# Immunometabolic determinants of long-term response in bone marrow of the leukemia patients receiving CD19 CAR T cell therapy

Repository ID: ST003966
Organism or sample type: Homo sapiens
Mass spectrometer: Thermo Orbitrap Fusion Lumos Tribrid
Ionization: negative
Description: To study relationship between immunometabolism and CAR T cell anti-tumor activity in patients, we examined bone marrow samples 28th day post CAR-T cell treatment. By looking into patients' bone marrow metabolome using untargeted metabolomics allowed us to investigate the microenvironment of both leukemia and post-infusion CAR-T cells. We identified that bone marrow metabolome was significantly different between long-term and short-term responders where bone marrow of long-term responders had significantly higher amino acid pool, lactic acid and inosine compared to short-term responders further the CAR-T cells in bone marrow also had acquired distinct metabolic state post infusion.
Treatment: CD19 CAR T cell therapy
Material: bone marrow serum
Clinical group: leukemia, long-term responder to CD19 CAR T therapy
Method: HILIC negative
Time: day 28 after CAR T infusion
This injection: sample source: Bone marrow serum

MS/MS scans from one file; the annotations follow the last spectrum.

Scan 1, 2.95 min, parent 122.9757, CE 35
very strong (50-100%):
79.9569
strong (15-50%):
94.9804 [CH3O3S- (CO lost)]
medium (4-15%):
122.9752 [precursor]
weak (0-4%):
64.9698 / 59.0134 / 44.9978
Scan 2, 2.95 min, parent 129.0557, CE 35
very strong (50-100%):
57.0342 [C3H5O- (C3H4O2 lost)] / 41.9981 / 67.0186 [C4H3O- (C2H6O2 lost)] / 85.0291 [C4H5O2- (C2H4O lost)]
strong (15-50%):
41.0029 [C2HO- (C4H8O2 lost)] / 129.0549 [precursor] / 85.0655 [C5H9O- (CO2 lost)] / 87.0084 [C3H3O3- (C3H6 lost)] / 59.0136 [C2H3O2- (C4H6O lost)]
medium (4-15%):
83.0500 [C5H7O- (CH2O2 lost)] / 58.9188 / 41.0141
Scan 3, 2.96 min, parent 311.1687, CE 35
very strong (50-100%):
183.0114 [C8H7O3S-] / 311.1678 [precursor]
strong (15-50%):
184.0193 [C8H8O3S-•]
medium (4-15%):
197.0273 [C9H9O3S-] / 79.9569
weak (0-4%):
119.0497 / 170.0037
Scan 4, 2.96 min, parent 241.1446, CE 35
very strong (50-100%):
179.1435 [C12H19O- (CH2O3 lost)] / 59.0135 [C2H3O2-] / 241.1437 [precursor]
strong (15-50%):
61.9880 / 223.1331 [C13H19O3- (H2O lost)] / 57.0342 [C3H5O-]
medium (4-15%):
43.0186 [C2H3O-] / 78.9587 / 83.0499 [C5H7O-] / 197.1544 [C12H21O2- (CO2 lost)] / 71.0500 [C4H7O-] / 125.0972 [C8H13O-] / 74.9905 / 225.0234 / 87.0084 [C3H3O3-] / 64.9849 / 60.0914 / 57.0357 / 80.0265 / 56.0311
Scan 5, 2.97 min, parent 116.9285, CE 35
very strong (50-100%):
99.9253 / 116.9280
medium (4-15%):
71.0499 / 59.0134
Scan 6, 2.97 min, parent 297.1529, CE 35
very strong (50-100%):
183.0114 [C8H7O3S-] / 297.1521 [precursor]
strong (15-50%):
184.0192 [C8H8O3S-•]
medium (4-15%):
78.9586 / 135.0309 / 59.0136 [C2H3O2-] / 79.9570 / 197.0274 [C9H9O3S-]
weak (0-4%):
181.0733 / 292.1630 / 72.9859 / 268.9412 / 109.1082 / 84.0833
Scan 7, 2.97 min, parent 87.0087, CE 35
very strong (50-100%):
41.0029 [C2HO- (CH2O2 lost)]
strong (15-50%):
87.0083 [precursor]
medium (4-15%):
59.0134 [C2H3O2- (CO lost)]
weak (0-4%):
44.9978
Scan 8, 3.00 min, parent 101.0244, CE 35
very strong (50-100%):
59.0134 [C2H3O2- (C2H2O lost)] / 60.0168
strong (15-50%):
57.0342 [C3H5O- (CO2 lost)]
medium (4-15%):
101.0239 [precursor] / 55.0185 [C3H3O- (CH2O2 lost)] / 41.0029 [C2HO- (C2H4O2 lost)] / 43.0186 [C2H3O- (C2H2O2 lost)] / 73.0291 [C3H5O2- (CO lost)] / 55.0199
weak (0-4%):
41.9982 / 78.1095 / 44.9980 / 41.0050

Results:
1 (122.9757): C2H3O4S-; most likely C2H4O4S as [M-H]-. No structure assigned.
Candidates for C2H4O4S [M-H]-, with the chance of each: Sulfoacetaldehyde, O=CCS(=O)(=O)O 48% | oxirane-2-sulfonic acid, O=S(=O)(O)C1CO1 4% | other 48%
2 (129.0557): The ion is C6H9O3-.
3 (311.1687): C17H27O3S-; most likely C17H28O3S as [M-H]-. No structure assigned. (p = 0.99).
Candidates for C17H28O3S [M-H]-, with the chance of each: 4-undecan-3-ylbenzenesulfonic acid, CCCCCCCCC(CC)c1ccc(S(=O)(=O)O)cc1 13% | 4-undecan-6-ylbenzenesulfonic acid, CCCCCC(CCCCC)c1ccc(S(=O)(=O)O)cc1 11% | C11-LAS, CCCCCCC(CCCC)c1ccc(S(=O)(=O)O)cc1 7% | 4-undecan-2-ylbenzenesulfonic acid, CCCCCCCCCC(C)c1ccc(S(=O)(=O)O)cc1 7% | other 62%
4 (241.1446): The ion is C13H21O4-. (p = 1.00)
5 (116.9285): Unknown.
6 (297.1529): C16H25O3S-; most likely C16H26O3S as [M-H]-. No structure assigned. (p = 0.96).
Candidates for C16H26O3S [M-H]-, with the chance of each: 4-decan-2-ylbenzenesulfonic acid, CCCCCCCCC(C)c1ccc(S(=O)(=O)O)cc1 6% | 4-decan-3-ylbenzenesulfonic acid, CCCCCCCC(CC)c1ccc(S(=O)(=O)O)cc1 6% | other 88%
7 (87.0087): The ion is C3H3O3-.
8 (101.0244): The ion is C4H5O3-.
